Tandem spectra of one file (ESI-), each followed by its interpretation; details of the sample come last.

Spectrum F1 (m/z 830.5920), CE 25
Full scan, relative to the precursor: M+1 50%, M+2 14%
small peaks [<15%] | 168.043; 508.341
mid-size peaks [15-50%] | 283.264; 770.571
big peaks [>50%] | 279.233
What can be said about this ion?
[M+HCOO]- of PC 18:0_18:2, C44H84NO8P (rule-based lipid annotation). Eluted at 601 s.
Peak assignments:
  770.571: C43H81NO8P- (loss of C2H4O2)
  508.341: C25H51NO7P-
  283.264: C18H35O2-
  279.233: C18H31O2-

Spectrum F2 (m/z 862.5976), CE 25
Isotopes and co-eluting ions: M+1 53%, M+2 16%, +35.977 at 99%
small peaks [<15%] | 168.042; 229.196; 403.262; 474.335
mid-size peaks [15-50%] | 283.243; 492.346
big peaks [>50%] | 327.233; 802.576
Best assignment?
C49H85NO9P-; most likely C48H84NO7P as [M+HCOO]-. No structure assigned. Likely class: Glycerophospholipids. Confidence 0.97. Eluted at 598 s.
Peak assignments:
  802.576: C47H81NO7P- (loss of C2H4O2)
  492.346: C25H51NO6P-
  474.335: C25H49NO5P-
  327.233: C22H31O2-
  283.243: C21H31-
  229.196: C17H25-

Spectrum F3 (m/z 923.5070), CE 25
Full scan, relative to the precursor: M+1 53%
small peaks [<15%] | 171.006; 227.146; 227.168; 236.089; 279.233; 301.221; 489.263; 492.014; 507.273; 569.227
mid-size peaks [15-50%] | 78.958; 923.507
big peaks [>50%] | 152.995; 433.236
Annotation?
*OCC(O)COP(=O)(O)OCC(O)COP(=O)(O)OCC(O)CO* with * = 2 chains, 36:4 in total, C45H82O15P2, [M-H]- (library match). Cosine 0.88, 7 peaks. Eluted at 374 s.
Peak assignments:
  923.507: C45H81O15P2- precursor
  433.236: C21H38O7P-
  279.233: C18H31O2-
  171.006: C3H8O6P-
  152.995: C3H6O5P-

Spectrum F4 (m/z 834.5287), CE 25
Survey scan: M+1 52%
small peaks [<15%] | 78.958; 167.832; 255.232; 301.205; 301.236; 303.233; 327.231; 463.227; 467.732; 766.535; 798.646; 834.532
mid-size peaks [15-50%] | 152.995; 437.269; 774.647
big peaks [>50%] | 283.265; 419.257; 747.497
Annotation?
Fragments are those of a phosphatidylserine. Mass fits PS 18:0_22:6, C46H78NO10P, as [M-H]-. Eluted at 736 s.
Peak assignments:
  834.532: C46H77NO10P- precursor
  747.497: C43H72O8P- (loss of C3H5NO2)
  437.269: C28H37O4-
  419.257: C21H40O6P-
  327.231: C15H36O5P-
  303.233: C20H31O2-
  283.265: C18H35O2-
  255.232: C16H31O2-
  152.995: C3H6O5P-

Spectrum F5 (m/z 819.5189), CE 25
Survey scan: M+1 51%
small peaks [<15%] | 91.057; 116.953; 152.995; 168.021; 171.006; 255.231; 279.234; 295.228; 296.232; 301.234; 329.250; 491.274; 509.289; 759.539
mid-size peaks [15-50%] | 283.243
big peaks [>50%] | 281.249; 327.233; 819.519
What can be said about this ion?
phosphatidylglycerol (or its isomer BMP); PG 18:1_22:6; C46H77O10P; [M-H]-. Eluted at 453 s.
Peak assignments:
  819.519: C46H76O10P- precursor
  509.289: C24H46O9P-
  327.233: C22H31O2-
  295.228: C18H31O3-
  283.243: C21H31-
  281.249: C18H33O2-
  171.006: C3H8O6P-
  152.995: C3H6O5P-

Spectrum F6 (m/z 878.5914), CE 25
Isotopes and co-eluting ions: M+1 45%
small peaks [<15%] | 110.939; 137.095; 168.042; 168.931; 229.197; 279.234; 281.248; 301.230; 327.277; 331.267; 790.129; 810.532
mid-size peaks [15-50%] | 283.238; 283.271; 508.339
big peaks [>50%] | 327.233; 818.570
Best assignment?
C49H85NO10P-; most likely C48H84NO8P as [M+HCOO]-. No structure assigned. Likely class: Glycerophospholipids. Confidence 0.96. Eluted at 664 s.
Peak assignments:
  818.570: C47H81NO8P- (loss of C2H4O2)
  508.339: C29H48O7-•
  327.233: C22H31O2-
  168.042: C4H11NO4P-

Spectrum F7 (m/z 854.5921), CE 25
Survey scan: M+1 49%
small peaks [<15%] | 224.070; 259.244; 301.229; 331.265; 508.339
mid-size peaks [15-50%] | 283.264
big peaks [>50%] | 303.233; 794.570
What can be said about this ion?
PC 18:0_20:4, C46H84NO8P, [M+HCOO]-; phosphatidylcholine by its class-specific fragments. Eluted at 632 s.
Peak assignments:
  794.570: C45H81NO8P- (loss of C2H4O2)
  303.233: C20H31O2-
  283.264: C18H35O2-

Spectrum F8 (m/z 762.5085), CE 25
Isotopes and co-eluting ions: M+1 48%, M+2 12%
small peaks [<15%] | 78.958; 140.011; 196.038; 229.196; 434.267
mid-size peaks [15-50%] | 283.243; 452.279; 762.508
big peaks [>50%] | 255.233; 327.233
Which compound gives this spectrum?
Lipid: PE 16:0_22:6 (C43H74NO8P, [M-H]-). Eluted at 518 s.
Peak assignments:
  762.508: C43H73NO8P- precursor
  452.279: C21H43NO7P-
  327.233: C22H31O2-
  283.243: C21H31-
  255.233: C16H31O2-
  229.196: C17H25-
  196.038: C5H11NO5P-
  140.011: C2H7NO4P-

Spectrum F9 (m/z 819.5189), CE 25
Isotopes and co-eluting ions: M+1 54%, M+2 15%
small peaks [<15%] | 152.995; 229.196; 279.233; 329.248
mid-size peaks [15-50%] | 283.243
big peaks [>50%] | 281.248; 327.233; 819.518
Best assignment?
Fragments are those of a phosphatidylglycerol (or its isomer BMP). Mass fits PG 18:1_22:6, C46H77O10P, as [M-H]-. Eluted at 412 s.
Peak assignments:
  819.518: C46H76O10P- precursor
  327.233: C22H31O2-
  283.243: C21H31-
  281.248: C18H33O2-
  279.233: C18H31O2-

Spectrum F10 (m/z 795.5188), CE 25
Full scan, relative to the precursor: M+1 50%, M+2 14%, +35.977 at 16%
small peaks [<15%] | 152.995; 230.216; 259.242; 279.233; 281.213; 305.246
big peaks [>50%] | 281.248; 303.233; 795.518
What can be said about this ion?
Head-group and chain ions give phosphatidylglycerol (or its isomer BMP): PG 18:1_20:4, C44H77O10P, [M-H]-. Eluted at 430 s.
Peak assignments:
  795.518: C44H76O10P- precursor
  303.233: C20H31O2-
  281.248: C18H33O2-

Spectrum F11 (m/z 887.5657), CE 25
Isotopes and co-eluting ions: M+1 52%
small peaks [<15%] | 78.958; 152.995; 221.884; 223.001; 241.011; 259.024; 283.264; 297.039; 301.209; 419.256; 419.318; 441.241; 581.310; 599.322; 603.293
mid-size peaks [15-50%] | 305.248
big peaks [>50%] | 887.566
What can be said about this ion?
Head-group and chain ions give phosphatidylinositol: PI 18:0_20:3, C47H85O13P, [M-H]-. Eluted at 546 s.
Peak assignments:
  887.566: C47H84O13P- precursor
  603.293: C29H48O11P-
  581.310: C27H50O11P-
  441.241: C23H38O6P-
  419.256: C21H40O6P-
  305.248: C20H33O2-
  283.264: C18H35O2-
  259.024: C13H7O6-
  241.011: C6H10O8P-
  223.001: C6H8O7P-
  152.995: C3H6O5P-

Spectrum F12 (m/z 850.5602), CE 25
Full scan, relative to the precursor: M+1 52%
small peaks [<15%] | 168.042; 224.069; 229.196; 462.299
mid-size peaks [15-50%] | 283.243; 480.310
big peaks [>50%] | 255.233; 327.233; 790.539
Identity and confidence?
PC 16:0_22:6, C46H80NO8P, [M+HCOO]-; phosphatidylcholine by its class-specific fragments. Eluted at 498 s.
Peak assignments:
  790.539: C45H77NO8P- (loss of C2H4O2)
  480.310: C23H47NO7P-
  327.233: C22H31O2-
  283.243: C21H31-
  255.233: C16H31O2-
  229.196: C17H25-
  224.069: C7H15NO5P-
  168.042: C4H11NO4P-

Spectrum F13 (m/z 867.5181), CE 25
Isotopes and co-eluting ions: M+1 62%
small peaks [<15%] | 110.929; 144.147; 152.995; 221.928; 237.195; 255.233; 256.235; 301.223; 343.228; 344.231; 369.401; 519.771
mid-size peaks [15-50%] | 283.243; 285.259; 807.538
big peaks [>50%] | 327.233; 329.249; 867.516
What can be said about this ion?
Level 3: PG 22:5_22:6 | C50H77O10P | [M-H]-. Eluted at 383 s.
Peak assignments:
  867.516: C50H76O10P- precursor
  343.228: C22H31O3-
  329.249: C22H33O2-
  327.233: C22H31O2-
  285.259: C21H33-
  283.243: C21H31-
  255.233: C16H31O2-
  152.995: C3H6O5P-

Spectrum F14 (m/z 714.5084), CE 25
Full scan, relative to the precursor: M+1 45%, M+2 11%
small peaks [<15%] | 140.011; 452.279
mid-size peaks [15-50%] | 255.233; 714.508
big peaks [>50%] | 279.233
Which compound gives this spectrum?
Level 3: PE 16:0_18:2 | C39H74NO8P | [M-H]-. Eluted at 548 s.
Peak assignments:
  714.508: C39H73NO8P- precursor
  452.279: C21H43NO7P-
  279.233: C18H31O2-
  255.233: C16H31O2-

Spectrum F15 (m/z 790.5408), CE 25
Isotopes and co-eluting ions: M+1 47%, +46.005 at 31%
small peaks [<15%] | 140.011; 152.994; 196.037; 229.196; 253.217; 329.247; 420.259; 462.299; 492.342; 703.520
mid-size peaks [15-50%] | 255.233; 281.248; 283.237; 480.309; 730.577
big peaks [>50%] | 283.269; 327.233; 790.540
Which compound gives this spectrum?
C45H77NO8P-; most likely C45H78NO8P as [M-H]-. No structure assigned. Confidence 0.95. Eluted at 637 s.
Peak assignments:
  790.540: C45H77NO8P- precursor
  480.309: C23H47NO7P-
  327.233: C22H31O2-
  281.248: C18H33O2-
  255.233: C16H31O2-
  229.196: C17H25-
  140.011: C2H7NO4P-

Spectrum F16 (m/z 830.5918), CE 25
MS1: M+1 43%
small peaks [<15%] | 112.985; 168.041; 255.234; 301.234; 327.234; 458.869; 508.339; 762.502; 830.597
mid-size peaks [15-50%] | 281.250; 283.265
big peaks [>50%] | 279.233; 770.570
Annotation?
Level 3: PC 18:0_18:2 | C44H84NO8P | [M+HCOO]-. Eluted at 701 s.
Peak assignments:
  830.597: C45H85NO10P- precursor
  770.570: C43H81NO8P- (loss of C2H4O2)
  279.233: C18H31O2-

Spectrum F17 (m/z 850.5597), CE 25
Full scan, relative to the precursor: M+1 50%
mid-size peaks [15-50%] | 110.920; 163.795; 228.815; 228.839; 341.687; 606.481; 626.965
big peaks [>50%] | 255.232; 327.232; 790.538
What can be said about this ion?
[M+HCOO]- of PC 16:0_22:6, C46H80NO8P (rule-based lipid annotation). Chain lengths come from the fragments; sn-positions and double-bond positions are open. Eluted at 405 s.
Peak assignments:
  790.538: C45H77NO8P- (loss of C2H4O2)
  327.232: C22H31O2-

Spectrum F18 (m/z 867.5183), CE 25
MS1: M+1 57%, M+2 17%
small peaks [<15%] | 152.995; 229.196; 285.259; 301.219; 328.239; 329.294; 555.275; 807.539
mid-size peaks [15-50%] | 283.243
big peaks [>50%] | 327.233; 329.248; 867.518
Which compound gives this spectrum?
Level 3: PG 22:5_22:6 | C50H77O10P | [M-H]-. Eluted at 355 s.
Peak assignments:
  867.518: C50H76O10P- precursor
  329.248: C22H33O2-
  327.233: C22H31O2-
  285.259: C21H33-
  283.243: C21H31-
  229.196: C17H25-
  152.995: C3H6O5P-

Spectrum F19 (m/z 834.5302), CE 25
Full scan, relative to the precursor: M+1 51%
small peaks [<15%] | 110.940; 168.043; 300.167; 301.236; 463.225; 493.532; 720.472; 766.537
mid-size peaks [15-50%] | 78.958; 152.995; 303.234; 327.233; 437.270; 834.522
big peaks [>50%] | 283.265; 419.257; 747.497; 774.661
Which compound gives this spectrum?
[M-H]- of PS 18:0_22:6, C46H78NO10P (rule-based lipid annotation). Eluted at 756 s.
Peak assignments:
  834.522: C46H77NO10P- precursor
  747.497: C43H72O8P- (loss of C3H5NO2)
  463.225: C25H36O6P-
  437.270: C28H37O4-
  419.257: C21H40O6P-
  327.233: C22H31O2-
  303.234: C20H31O2-
  283.265: C18H35O2-
  168.043: C4H11NO4P-
  152.995: C3H6O5P-

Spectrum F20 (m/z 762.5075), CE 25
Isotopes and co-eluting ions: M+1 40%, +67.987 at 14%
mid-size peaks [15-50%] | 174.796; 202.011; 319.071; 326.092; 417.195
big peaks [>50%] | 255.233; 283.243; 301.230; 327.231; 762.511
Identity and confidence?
C43H73NO8P-; most likely C43H74NO8P as [M-H]-. No structure assigned. Likely class: Glycerophospholipids. Confidence 0.96. Eluted at 988 s.
Peak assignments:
  762.511: C43H73NO8P- precursor
  417.195: C26H27NO4-•
  327.231: C15H36O5P-
  326.092: C15H19O6P-•
  283.243: C21H31-
  255.233: C16H31O2-

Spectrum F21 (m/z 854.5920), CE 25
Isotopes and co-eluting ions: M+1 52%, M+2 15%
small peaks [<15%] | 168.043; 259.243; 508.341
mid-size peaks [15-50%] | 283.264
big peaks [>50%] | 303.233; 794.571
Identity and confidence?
[M+HCOO]- of PC 18:0_20:4, C46H84NO8P (rule-based lipid annotation). Eluted at 586 s.
Peak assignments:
  794.571: C45H81NO8P- (loss of C2H4O2)
  508.341: C25H51NO7P-
  303.233: C20H31O2-
  283.264: C18H35O2-
  259.243: C19H31-

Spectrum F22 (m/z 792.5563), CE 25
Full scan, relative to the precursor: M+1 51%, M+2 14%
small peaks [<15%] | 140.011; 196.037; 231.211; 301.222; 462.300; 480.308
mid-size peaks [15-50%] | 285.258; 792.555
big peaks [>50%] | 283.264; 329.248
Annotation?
Level 3: PE 18:0_22:5 | C45H80NO8P | [M-H]-. Eluted at 637 s.
Peak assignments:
  792.555: C45H79NO8P- precursor
  480.308: C23H47NO7P-
  329.248: C22H33O2-
  285.258: C21H33-
  283.264: C18H35O2-
  196.037: C5H11NO5P-
  140.011: C2H7NO4P-

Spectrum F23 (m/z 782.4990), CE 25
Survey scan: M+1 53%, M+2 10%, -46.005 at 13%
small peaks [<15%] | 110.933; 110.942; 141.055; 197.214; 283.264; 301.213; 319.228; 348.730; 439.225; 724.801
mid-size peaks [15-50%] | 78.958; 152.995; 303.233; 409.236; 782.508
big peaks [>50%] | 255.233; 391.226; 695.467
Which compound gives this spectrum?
Fragments are those of a phosphatidylserine. Mass fits PS 16:0_20:4, C42H74NO10P, as [M-H]-. Eluted at 467 s.
Peak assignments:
  695.467: C39H68O8P- (loss of C3H5NO2)
  439.225: C23H36O6P-
  409.236: C19H38O7P-
  391.226: C19H36O6P-
  319.228: C20H31O3-
  303.233: C20H31O2-
  283.264: C18H35O2-
  255.233: C16H31O2-
  152.995: C3H6O5P-

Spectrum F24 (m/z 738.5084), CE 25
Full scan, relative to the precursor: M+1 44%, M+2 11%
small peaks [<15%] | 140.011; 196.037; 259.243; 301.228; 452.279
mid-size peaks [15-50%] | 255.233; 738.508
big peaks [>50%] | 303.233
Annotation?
Level 3: PE 16:0_20:4 | C41H74NO8P | [M-H]-. Eluted at 540 s.
Peak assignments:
  738.508: C41H73NO8P- precursor
  452.279: C21H43NO7P-
  303.233: C20H31O2-
  259.243: C19H31-
  255.233: C16H31O2-

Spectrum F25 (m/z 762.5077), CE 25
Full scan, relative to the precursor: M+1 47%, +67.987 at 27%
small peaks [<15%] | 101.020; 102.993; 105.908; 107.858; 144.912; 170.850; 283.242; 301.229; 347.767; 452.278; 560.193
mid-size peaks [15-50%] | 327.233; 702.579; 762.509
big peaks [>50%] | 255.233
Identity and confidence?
C43H73NO8P-; most likely C43H74NO8P as [M-H]-. No structure assigned. Likely class: Glycerophospholipids. Confidence 0.95. Eluted at 704 s.
Peak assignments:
  762.509: C43H73NO8P- precursor
  452.278: C21H43NO7P-
  327.233: C22H31O2-
  255.233: C16H31O2-

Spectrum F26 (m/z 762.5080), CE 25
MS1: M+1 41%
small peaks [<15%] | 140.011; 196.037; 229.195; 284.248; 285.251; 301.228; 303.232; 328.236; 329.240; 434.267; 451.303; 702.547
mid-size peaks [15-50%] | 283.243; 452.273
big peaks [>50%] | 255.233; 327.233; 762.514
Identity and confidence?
[M-H]- of PE 16:0_22:6, C43H74NO8P (rule-based lipid annotation). Eluted at 581 s.
Peak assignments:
  762.514: C43H73NO8P- precursor
  327.233: C22H31O2-
  283.243: C21H31-
  255.233: C16H31O2-
  196.037: C5H11NO5P-

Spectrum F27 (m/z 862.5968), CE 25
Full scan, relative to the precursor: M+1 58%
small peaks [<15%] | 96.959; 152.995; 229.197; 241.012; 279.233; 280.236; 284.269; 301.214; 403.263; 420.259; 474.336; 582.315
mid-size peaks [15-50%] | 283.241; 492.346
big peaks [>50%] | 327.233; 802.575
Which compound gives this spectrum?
C49H85NO9P-; most likely C48H84NO7P as [M+HCOO]-. No structure assigned. Likely class: Glycerophospholipids. Confidence 0.95. Eluted at 544 s.
Peak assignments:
  802.575: C47H81NO7P- (loss of C2H4O2)
  492.346: C25H51NO6P-
  474.336: C25H49NO5P-
  327.233: C22H31O2-
  279.233: C18H31O2-
  241.012: C6H10O8P-
  229.197: C17H25-

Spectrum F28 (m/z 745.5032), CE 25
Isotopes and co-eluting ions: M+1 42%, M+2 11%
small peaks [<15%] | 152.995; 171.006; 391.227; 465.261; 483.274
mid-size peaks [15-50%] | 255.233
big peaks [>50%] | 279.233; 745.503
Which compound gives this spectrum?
[M-H]- of PG 16:0_18:2, C40H75O10P (rule-based lipid annotation). Eluted at 474 s.
Peak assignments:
  745.503: C40H74O10P- precursor
  483.274: C22H44O9P-
  279.233: C18H31O2-
  255.233: C16H31O2-
  152.995: C3H6O5P-

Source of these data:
Sample origin: Mus musculus
MS platform: Thermo Q Exactive Plus Orbitrap
Run details: treatment: 24 h fasting then N-acetylcysteine; genotype: wild type; time: 3 h NAC; method: negative mode, reversed phase C18; material: liver; chromatography: Reversed phase; ACQUITY UPLC CSH C18 (100 x 2.1mm,1.7um)
Title: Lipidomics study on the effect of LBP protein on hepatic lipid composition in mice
